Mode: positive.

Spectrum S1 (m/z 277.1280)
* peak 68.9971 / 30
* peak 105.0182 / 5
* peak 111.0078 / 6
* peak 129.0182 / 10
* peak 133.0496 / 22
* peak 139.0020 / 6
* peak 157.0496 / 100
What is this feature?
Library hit: Triethyl citrate; C12H20O7; [M+H]+; CCOC(=O)CC(O)(CC(=O)OCC)C(=O)OCC. Class: Organic acids and derivatives / Carboxylic acids and derivatives. Observed at 215 s.
Peaks:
68.9971 = C3HO2+
105.0182 = C3H5O4+
111.0078 = C5H3O3+
129.0182 = C5H5O4+
133.0496 = C5H9O4+
157.0496 = C7H9O4+

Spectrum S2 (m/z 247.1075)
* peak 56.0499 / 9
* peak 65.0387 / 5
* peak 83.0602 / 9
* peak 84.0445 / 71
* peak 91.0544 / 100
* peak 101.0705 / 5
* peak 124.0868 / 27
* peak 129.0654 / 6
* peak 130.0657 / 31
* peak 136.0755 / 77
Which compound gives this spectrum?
Formula C13H14N2O3, ion [M+H]+. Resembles Antineoplaston A10 (O=C1CCC(NC(=O)Cc2ccccc2)C(=O)N1) but not peak for peak; possibly an isomer. Compound class: Organic acids and derivatives / Carboxylic acids and derivatives. Observed at 272 s.
Peaks:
56.0499 = C3H6N+
65.0387 = C5H5+
83.0602 = C4H7N2+
84.0445 = C4H6NO+
91.0544 = C7H7+
101.0705 = C4H9N2O+
129.0654 = C5H9N2O2+
136.0755 = C8H10NO+

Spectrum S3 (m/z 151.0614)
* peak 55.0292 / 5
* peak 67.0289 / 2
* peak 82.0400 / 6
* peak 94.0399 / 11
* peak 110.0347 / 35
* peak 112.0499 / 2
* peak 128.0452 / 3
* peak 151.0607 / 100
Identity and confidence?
C6H6N4O, seen as [M+H]+. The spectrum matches 6-methoxy-9H-purine, COc1ncnc2[nH]cnc12 (MSI level 2). Observed at 451 s.
Peaks:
55.0292 = C2H3N2+ (loss of C4H4N2O)
82.0400 = C3H4N3+ (loss of C3H3NO)
94.0399 = C4H4N3+ (loss of C2H3NO)
110.0347 = C4H4N3O+ (loss of C2H3N)
151.0607 = precursor

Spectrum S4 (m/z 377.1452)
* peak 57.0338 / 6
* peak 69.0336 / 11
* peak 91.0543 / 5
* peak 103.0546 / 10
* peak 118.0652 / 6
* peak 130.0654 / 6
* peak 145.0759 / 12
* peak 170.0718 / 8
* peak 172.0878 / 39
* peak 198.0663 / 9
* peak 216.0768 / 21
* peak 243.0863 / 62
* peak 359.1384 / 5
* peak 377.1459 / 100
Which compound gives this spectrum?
Riboflavin, C17H20N4O6, [M+H]+, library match (level 2). SMILES Cc1cc2nc3c(=O)[nH]c(=O)nc-3n(CC(O)C(O)C(O)CO)c2cc1C. Belongs to Organoheterocyclic compounds / Pteridines and derivatives. Observed at 465 s.
Peaks:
57.0338 = C3H5O+
69.0336 = C4H5O+
91.0543 = C7H7+
103.0546 = C8H7+
118.0652 = C8H8N+
130.0654 = C9H8N+
145.0759 = C9H9N2+
170.0718 = C10H8N3+
172.0878 = C10H10N3+
198.0663 = C11H8N3O+
216.0768 = C11H10N3O2+
243.0863 = C11H15O6+
377.1459 = precursor

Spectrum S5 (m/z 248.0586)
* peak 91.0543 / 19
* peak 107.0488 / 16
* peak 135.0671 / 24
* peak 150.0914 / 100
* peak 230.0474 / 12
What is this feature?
Level 2: Phenylephrine 3-O-sulfate | C9H13NO5S | [M+H]+ | CNCC(O)c1cccc(OS(=O)(=O)O)c1. Observed at 740 s.
Peaks:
91.0543 = C7H7+ benzyl/tropylium
107.0488 = C7H7O+
135.0671 = C8H9NO+•
150.0914 = C9H12NO+ (piece *c1cccc(C(O)CNC)c1)

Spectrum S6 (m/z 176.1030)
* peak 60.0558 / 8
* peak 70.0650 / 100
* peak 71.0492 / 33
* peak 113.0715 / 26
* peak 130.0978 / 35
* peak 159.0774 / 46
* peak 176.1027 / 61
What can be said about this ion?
C6H13N3O3, [M+H]+: Citrulline or an isomer (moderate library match). NC(=O)NCCCC(N)C(=O)O. (Organic acids and derivatives > Carboxylic acids and derivatives). Observed at 774 s.
Peaks:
70.0650 = C4H8N+
113.0715 = C5H9N2O+ (loss of CH5NO2)
159.0774 = C6H11N2O3+ (loss of NH3)
176.1027 = precursor

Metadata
Organism: Homo sapiens
Acquired on: Q Exactive
Study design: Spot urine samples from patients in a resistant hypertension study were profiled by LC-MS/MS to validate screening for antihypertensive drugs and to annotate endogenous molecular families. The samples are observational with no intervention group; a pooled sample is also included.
Extract: chloroform/methanol/water (1:3:1)
Clinical group: resistant hypertension patients
Smoking: NonSmoker
Method: pHILIC, Q Exactive, positive mode MS/MS
Material: urine
Data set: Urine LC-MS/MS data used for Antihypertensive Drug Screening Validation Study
